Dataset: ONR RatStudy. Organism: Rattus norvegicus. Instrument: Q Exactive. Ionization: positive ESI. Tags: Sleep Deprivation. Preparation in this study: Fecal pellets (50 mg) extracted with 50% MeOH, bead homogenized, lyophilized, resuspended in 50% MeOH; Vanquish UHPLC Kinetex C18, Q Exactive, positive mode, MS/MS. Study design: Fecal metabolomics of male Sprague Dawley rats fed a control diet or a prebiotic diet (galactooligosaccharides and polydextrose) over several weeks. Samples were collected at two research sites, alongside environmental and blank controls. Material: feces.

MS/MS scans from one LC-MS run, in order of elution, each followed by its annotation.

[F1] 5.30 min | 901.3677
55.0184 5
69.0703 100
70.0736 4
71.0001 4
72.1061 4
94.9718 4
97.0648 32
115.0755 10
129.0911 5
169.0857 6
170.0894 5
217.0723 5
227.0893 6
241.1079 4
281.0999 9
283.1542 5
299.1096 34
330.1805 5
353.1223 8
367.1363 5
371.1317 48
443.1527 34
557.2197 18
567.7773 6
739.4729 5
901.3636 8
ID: No confident match or formula.

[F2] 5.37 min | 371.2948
81.0701 27 C6H9+
93.0700 12 C7H9+
95.0856 23 C7H11+
105.0699 9 C8H9+
107.0856 20 C8H11+
109.1013 22 C8H13+
115.0755 11 C6H11O2+
119.0857 13 C9H11+
121.1013 19 C9H13+
133.1012 14 C10H13+
135.1169 28 C10H15+
147.1169 20 C11H15+
149.1327 19 C11H17+
161.1327 21 C12H17+
163.1483 10 C12H19+
175.1483 15 C13H19+
189.1640 11 C14H21+
201.1640 12 C15H21+
215.1798 21 C16H23+
229.1594 9 C16H21O+
229.1952 12 C17H25+
235.1694 16 C15H23O2+
243.2109 10 C18H27+
261.1844 16 C17H25O2+
275.2007 10 C18H27O2+
321.2576 14 C24H33+
339.2684 14 C24H35O+
371.2953 100 C25H39O2+ precursor
ID: Composition C25H39O2+; not identified further. Estimated probability 1.00.

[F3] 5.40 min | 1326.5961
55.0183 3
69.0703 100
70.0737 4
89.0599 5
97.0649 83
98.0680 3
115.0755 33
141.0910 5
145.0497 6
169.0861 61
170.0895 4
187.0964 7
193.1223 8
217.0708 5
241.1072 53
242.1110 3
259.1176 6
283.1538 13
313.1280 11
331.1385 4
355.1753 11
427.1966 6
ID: Not annotated.

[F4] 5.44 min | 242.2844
55.0548 1 C4H7+
57.0704 37 C4H9+
58.0737 1
60.0449 2
69.0702 2 C5H9+
71.0859 28 C5H11+
72.0891 2
83.0858 2 C6H11+
85.1014 18 C6H13+
86.1047 1
97.1015 2 C7H13+
200.2009 5
242.2844 100 C16H36N+ precursor
ID: Composition C16H36N+; not identified further. Estimated probability 1.00.

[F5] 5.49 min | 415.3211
57.0704 9 C4H9+
69.0703 11 C5H9+
71.0859 8 C5H11+
81.0701 12 C6H9+
83.0857 11 C6H11+
93.0699 9 C7H9+
95.0856 13 C7H11+
97.1013 9 C7H13+
107.0855 8 C8H11+
109.1014 11 C8H13+
119.0857 13 C9H11+
121.1014 7 C9H13+
133.1014 6 C10H13+
135.1171 5 C10H15+
145.1014 6 C11H13+
149.1326 6 C11H17+
151.0757 5 C9H11O2+
159.1165 5 C12H15+
165.0914 6 C10H13O2+
239.1795 5 C18H23+
275.1646 10 C17H23O3+
285.1856 6 C19H25O2+
289.2162 20 C19H29O2+
317.2476 7 C21H33O2+
379.2984 5 C27H39O+
397.3104 15 C27H41O2+
398.3144 5
415.3218 100 C27H43O3+ precursor
ID: Composition C27H43O3+; not identified further. Estimated probability 1.00.

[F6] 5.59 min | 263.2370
57.0704 12 C4H9+
67.0546 32 C5H7+
69.0703 9 C5H9+
71.0859 8 C5H11+
79.0544 8 C6H7+
81.0701 49 C6H9+
83.0858 10 C6H11+
85.1015 8 C6H13+
93.0699 10 C7H9+
95.0857 51 C7H11+
107.0856 13 C8H11+
109.1013 37 C8H13+
119.0856 14 C9H11+
121.1013 18 C9H13+
123.1168 18 C9H15+
133.1015 25 C10H13+
135.1168 14 C10H15+
147.1170 19 C11H15+
149.0961 10 C10H13O+
149.1327 14 C11H17+
161.1320 16 C12H17+
163.1482 9 C12H19+
165.1635 11 C12H21+
175.1477 12 C13H19+
189.1641 10 C14H21+
245.2262 66 C18H29+
246.2291 15
263.2367 100 C18H31O+ precursor
ID: Composition C18H31O+; not identified further. Estimated probability 1.00.

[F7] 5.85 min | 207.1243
73.0651 8 C4H9O+
83.0606 15 C4H7N2+
124.0870 18 C6H10N3+
125.0711 3
148.0869 17 C8H10N3+
149.0711 15 C8H9N2O+
165.1136 100 C8H13N4+
166.0976 23 C8H12N3O+
166.1170 7
207.1244 25 C10H15N4O+ precursor
ID: C10H15N4O+; most likely C10H14N4O as [M+H]+. No structure assigned. Estimated probability 0.79.

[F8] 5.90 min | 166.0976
83.0604 4 C4H7N2+
84.0446 33 C4H6NO+
85.0398 7 C3H5N2O+
123.0917 4 C7H11N2+
124.0508 4 C5H6N3O+
124.0870 90 C6H10N3+
125.0711 13 C6H9N2O+
125.0822 24
125.0906 5
126.0662 15 C5H8N3O+
148.0869 9 C8H10N3+
149.0711 16 C8H9N2O+
150.0654 5 C7H8N3O+
166.0976 100 C8H12N3O+ precursor
ID: Composition C8H12N3O+; not identified further. Estimated probability 1.00.

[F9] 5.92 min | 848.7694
55.0548 6 C4H7+
57.0704 42 C4H9+
67.0546 37 C5H7+
69.0703 14 C5H9+
71.0860 62 C5H11+
72.0896 5
81.0702 61 C6H9+
83.0858 13 C6H11+
84.8763 6
85.1013 11 C6H13+
93.0703 7 C7H9+
95.0855 66 C7H11+
97.1016 6 C7H13+
109.1013 37 C8H13+
119.0860 7 C9H11+
123.1165 9 C9H15+
170.9606 6
263.2367 10 C18H31O+
551.5035 33 C35H67O4+
552.5074 12
575.5050 100 C37H67O4+
576.5076 27
ID: Level 3: TG 50:2 | C53H98O6 | [M+NH4]+.

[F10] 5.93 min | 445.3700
69.0703 8 C5H9+
81.0702 4 C6H9+
83.0857 7 C6H11+
95.0857 4 C7H11+
97.1015 5 C7H13+
109.1012 4 C8H13+
149.0961 5 C10H13O+
151.0756 8 C9H11O2+
163.1119 7 C11H15O+
164.0837 12 C10H12O2+•
165.0912 100 C10H13O2+
166.0946 9
177.0914 7 C11H13O2+
191.1069 7 C12H15O2+
203.1070 3
205.1227 10 C13H17O2+
445.3704 4 C29H49O3+ precursor
ID: Level 3: related to the [M+H]+ ion of alpha-Tocopherol, Cc1c(C)c2c(c(C)c1O)CCC(C)(CCCC(C)CCCC(C)CCCC(C)C)O2, with +O -H2 (+13.9793 Da). Formula C29H48O3, [M+H]+. Treat the relationship as a lead only.

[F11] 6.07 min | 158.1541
57.0705 8 C4H9+
58.0656 2 C3H8N+
60.0449 3 C2H6NO+
70.0658 1
72.0448 3 C3H6NO+
74.9379 1
97.9810 1
98.0601 8
99.0806 10 C6H11O+
99.0917 3
100.0758 24 C5H10NO+
102.0914 32 C5H12NO+
114.0911 2 C6H12NO+
115.0868 2
115.9644 5
116.0455 2
117.9595 5
120.9990 1
140.0710 2
142.0861 2
158.1542 100 C9H20NO+ precursor
ID: C9H20NO+; most likely C9H19NO as [M+H]+. No structure assigned. Estimated probability 0.92.

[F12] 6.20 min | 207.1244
73.0651 9 C4H9O+
83.0606 14 C4H7N2+
84.0447 3
115.9641 6
124.0870 21 C6H10N3+
148.0869 16 C8H10N3+
149.0712 14 C8H9N2O+
165.1136 100 C8H13N4+
166.0976 24 C8H12N3O+
166.1168 9
207.1243 20 C10H15N4O+ precursor
ID: C10H15N4O+; most likely C10H14N4O as [M+H]+. No structure assigned. Estimated probability 0.79.

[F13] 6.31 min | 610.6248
67.9186 5
73.0473 6
91.0574 23
167.0555 7
169.9616 5
239.0945 12
281.2953 49 C18H37N2+
282.2783 100 C18H36NO+
285.0091 9
299.0609 8
299.3063 26 C18H39N2O+
309.3262 36 C20H41N2+
310.3084 96
311.3136 11
326.7829 6
327.3367 35 C20H43N2O+
355.0699 27
463.2772 7
565.5648 39 C36H73N2O2+
566.5671 7
600.8326 6
ID: Composition C38H80N3O2+; not identified further. This ion alone may not settle the call. Estimated probability 0.96.

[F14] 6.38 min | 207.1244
73.0651 8 C4H9O+
83.0606 15 C4H7N2+
115.9642 17
124.0870 20 C6H10N3+
133.9747 4
148.0870 17 C8H10N3+
149.0711 16 C8H9N2O+
165.1136 100 C8H13N4+
166.0977 24 C8H12N3O+
166.1169 9
207.1244 25 C10H15N4O+ precursor
ID: Composition C10H15N4O+; not identified further. Estimated probability 0.95.

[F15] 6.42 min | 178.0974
54.0344 7 C3H4N+
57.9880 4
59.0496 69 C3H7O+
73.0289 27
77.9902 4
88.0216 22
94.0655 6 C6H8N+
95.0604 9 C5H7N2+
96.0811 6 C6H10N+
103.0754 35
104.9581 4
118.0052 6
120.0027 6
122.0600 5 C7H8NO+
126.0663 71 C5H8N3O+
135.0321 9
135.0659 6
135.0917 9 C8H11N2+
136.0870 29 C7H10N3+
137.0709 35 C7H9N2O+
137.0818 8
138.0667 10 C6H8N3O+
150.1036 5 C8H12N3+
151.0864 9 C8H11N2O+
153.9360 7
155.9744 5
161.0709 10 C9H9N2O+
178.0977 100 C9H12N3O+ precursor
ID: Composition C9H12N3O+; not identified further. Estimated probability 0.97.

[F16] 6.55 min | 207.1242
73.0652 9 C4H9O+
83.0606 13 C4H7N2+
84.0446 4
115.9642 24
124.0871 20 C6H10N3+
125.0710 3
133.9749 7
148.0870 17 C8H10N3+
149.0712 16 C8H9N2O+
165.0771 3
165.1137 100 C8H13N4+
166.0976 24 C8H12N3O+
166.1167 9
184.0019 3
207.1246 22 C10H15N4O+ precursor
ID: Composition C10H15N4O+; not identified further. Estimated probability 0.95.

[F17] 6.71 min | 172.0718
72.0448 6 C3H6NO+
89.0711 10 C3H9N2O+
100.1122 5
130.0612 100 C4H8N3O2+
131.0657 4
172.0720 4 C6H10N3O3+ precursor
ID: C6H10N3O3+; most likely C6H9N3O3 as [M+H]+. No structure assigned. Estimated probability 0.98.
Structure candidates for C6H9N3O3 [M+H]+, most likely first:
CC(=O)NC1CNC(=O)NC1=O (in silico) 0.09
N-(4-methyl-2,5-dioxoimidazolidin-4-yl)acetamide, CC(=O)NC1(C)NC(=O)NC1=O 0.08
N-[(2,5-dioxoimidazolidin-4-yl)methyl]acetamide, CC(=O)NCC1NC(=O)NC1=O 0.07
N-(3-methyl-2,5-dioxoimidazolidin-4-yl)acetamide, CC(=O)NC1C(=O)NC(=O)N1C 0.05
not listed 0.71

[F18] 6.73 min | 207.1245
73.0651 8 C4H9O+
83.0606 15 C4H7N2+
115.9642 16
124.0870 22 C6H10N3+
125.0706 3
133.9745 5
148.0870 17 C8H10N3+
149.0712 17 C8H9N2O+
150.0663 4
165.1137 100 C8H13N4+
166.0977 27 C8H12N3O+
166.1169 8
190.0973 5 C10H12N3O+
207.1248 27 C10H15N4O+ precursor
ID: Composition C10H15N4O+; not identified further. Estimated probability 0.95.

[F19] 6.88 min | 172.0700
72.0448 7 C3H6NO+
89.0711 10 C3H9N2O+
100.1121 4
130.0612 100 C4H8N3O2+
131.0658 4
131.0815 5
172.0719 4 C6H10N3O3+ precursor
ID: C6H10N3O3+; most likely C6H9N3O3 as [M+H]+. No structure assigned. Estimated probability 0.91.

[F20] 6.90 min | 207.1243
73.0651 8 C4H9O+
83.0606 13 C4H7N2+
115.9643 11
124.0870 26 C6H10N3+
125.0708 5 C6H9N2O+
148.0869 23 C8H10N3+
149.0711 15 C8H9N2O+
150.0667 4
165.1137 100 C8H13N4+
166.0975 29 C8H12N3O+
166.1169 9
167.0806 3
190.0976 7 C10H12N3O+
207.1245 29 C10H15N4O+ precursor
ID: C10H15N4O+; most likely C10H14N4O as [M+H]+. No structure assigned. Estimated probability 0.78.

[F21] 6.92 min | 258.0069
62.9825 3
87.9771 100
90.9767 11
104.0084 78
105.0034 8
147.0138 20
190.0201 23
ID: Not annotated.

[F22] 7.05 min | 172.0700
59.0608 3
72.0448 8 C3H6NO+
89.0711 10 C3H9N2O+
100.1122 4
130.0612 100 C4H8N3O2+
131.0658 4
131.0815 8
172.0718 4 C6H10N3O3+ precursor
ID: C6H10N3O3+; most likely C6H9N3O3 as [M+H]+. No structure assigned. Estimated probability 0.91.
